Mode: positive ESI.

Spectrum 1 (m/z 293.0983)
56.053|5 / 74.062|8 / 86.061|13 / 88.041|8 = C3H6NO2+ / 102.056|5 = C4H8NO2+ / 114.056|13 = C5H8NO2+ / 132.066|73 = C5H10NO3+ / 160.061|100 = C6H10NO4+ (piece *CCN(CC(=O)O)CC(=O)O) / 247.093|14 = C9H15N2O6+ (loss of CH2O2) / 293.098|80 = C10H17N2O8+ (precursor)
ID: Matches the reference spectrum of EDTA. Formula C10H16N2O8, ion [M+H]+, structure C(C(=O)O)N(CCN(CC(=O)O)CC(=O)O)CC(=O)O. (Organic acids and derivatives / Carboxylic acids and derivatives). Retention time: 20 s.

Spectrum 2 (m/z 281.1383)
57.037|6 / 69.036|24 / 85.031|8 / 91.054|7 = C7H7+ / 107.087|34 = C8H11+ / 111.045|6 = C6H7O2+ / 129.054|6 = C6H9O3+ / 135.081|100 = C9H11O+ / 147.065|14 = C6H11O4+ / 281.139|28 = C15H21O5+ (precursor)
ID: The ion is C15H21O5+. Retention time: 40 s.
Ranked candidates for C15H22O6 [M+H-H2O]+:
Cc1ccc(C2OC(CO)C(O)C(C(O)CO)O2)cc1C (0.27)
Cc1ccc(C2OCC(O)C(C(O)C(O)CO)O2)cc1C (0.09)
Cc1ccc(C2OCC(O)C(C(O)C(O)CO)O2)c(C)c1 (0.07)
not listed (0.57)

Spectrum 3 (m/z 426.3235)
337.254|6 = C24H33O+ (loss of H11NO4) / 355.264|100 = C24H35O2+ (loss of H9NO3) / 373.275|61 = C24H37O3+ (loss of 2 H2O + NH3) / 391.285|11 = C24H39O4+ (loss of H2O + NH3) / 421.931|16 / 426.322|42 = C24H44NO5+ (precursor)
ID: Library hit: cholic acid; C24H40O5; [M+NH4]+; CC(CCC(=O)O)C1CCC2C3C(O)CC4CC(O)CCC4(C)C3CC(O)C12C. (Steroids and steroid derivatives). Retention time: 31 s.

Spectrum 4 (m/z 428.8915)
75.000|3 / 98.985|38 / 195.036|8 / 208.954|71 = C3H8Cl2O4P+ / 318.923|75 / 329.008|3 / 371.055|10 / 371.295|4 / 428.892|100 = C9H16Cl6O4P+ (precursor)
ID: The ion is C9H16Cl6O4P+. Likely class: Organic phosphoric acids and derivatives. Retention time: 45 s.

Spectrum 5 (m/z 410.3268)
339.268|8 = C24H35O+ (loss of H9NO3) / 355.263|7 / 357.279|100 = C24H37O2+ (loss of 2 H2O + NH3) / 373.275|4 / 375.290|12 = C24H39O3+ (loss of H2O + NH3) / 408.313|4 / 410.326|26 = C24H44NO4+ (precursor)
ID: ChenoDeoxyCholic acid, CC(CCC(=O)O)C1CCC2C3C(O)CC4CC(O)CCC4(C)C3CCC12C or a close isomer (C24H40O4, [M+NH4]+). Likely class: Steroids and steroid derivatives. Retention time: 38 s.
Ranked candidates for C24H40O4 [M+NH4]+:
Deoxycholic acid, CC(CCC(=O)O)C1CCC2C3CCC4CC(O)CCC4(C)C3CC(O)C12C (0.30)
ChenoDeoxyCholic acid, CC(CCC(=O)O)C1CCC2C3C(O)CC4CC(O)CCC4(C)C3CCC12C (0.11)
Hyodeoxycholic acid, CC(CCC(=O)O)C1CCC2C3CC(O)C4CC(O)CCC4(C)C3CCC12C (0.09)
11beta,12beta-Dihydroxy-5beta-cholan-24-oic Acid, CC(CCC(=O)O)C1CCC2C3CCC4CCCCC4(C)C3C(O)C(O)C12C (0.05)
CC(CCC(=O)O)C1CCC2C3CCC4CC(O)CCC4(C)C3C(O)CC12C (0.05)
not listed (0.40)

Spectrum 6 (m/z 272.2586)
56.053|1 / 100.077|22 = C5H10NO+ / 254.248|12 = C16H32NO+ (loss of H2O) / 272.259|100 = C16H34NO2+ (precursor)
ID: The ion is C16H34NO2+. Retention time: 58 s.

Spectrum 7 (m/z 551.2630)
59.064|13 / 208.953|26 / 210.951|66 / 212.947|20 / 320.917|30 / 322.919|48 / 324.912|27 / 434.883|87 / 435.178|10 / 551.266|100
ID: No confident match or formula. Retention time: 57 s.

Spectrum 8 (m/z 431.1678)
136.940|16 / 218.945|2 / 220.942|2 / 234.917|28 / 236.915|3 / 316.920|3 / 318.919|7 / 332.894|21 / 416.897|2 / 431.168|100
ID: Unassigned. Retention time: 28 s.

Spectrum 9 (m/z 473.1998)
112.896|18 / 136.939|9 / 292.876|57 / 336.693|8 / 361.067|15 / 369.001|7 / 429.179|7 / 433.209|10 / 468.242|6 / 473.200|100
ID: No confident match or formula. Retention time: 24 s.

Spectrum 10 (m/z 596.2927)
155.070|13 = C8H11O3+ / 173.081|23 = C8H13O4+ / 217.107|31 = C10H17O5+ / 345.155|14 = C16H25O8+ / 389.181|23 = C18H29O9+ / 433.208|58 = C20H33O10+ / 451.218|13 = C20H35O11+ / 561.255|59 = C26H41O13+ (loss of H2O + NH3) / 579.264|25 = C26H43O14+ (loss of NH3) / 596.292|100 = C26H46NO14+ (precursor)
ID: Tentative composition C26H46NO14+. Retention time: 21 s.

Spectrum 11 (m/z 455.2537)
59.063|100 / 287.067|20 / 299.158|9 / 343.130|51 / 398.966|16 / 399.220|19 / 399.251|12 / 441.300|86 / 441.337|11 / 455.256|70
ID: Unknown. Retention time: 60 s.

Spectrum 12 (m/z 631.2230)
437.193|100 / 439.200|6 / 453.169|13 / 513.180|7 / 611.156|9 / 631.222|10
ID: Unknown. Retention time: 42 s.

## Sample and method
Sample origin: Mus musculus
Sample metadata: material: plasma; method: QTOF positive mode; treatment: control diet (maternal); time: 10.4 months of age
Project: Metabolomics Workbench ST000779 - GNPS - Lipidomics pilot project for mice exposure to bisphenol A and high fat diets
Accession: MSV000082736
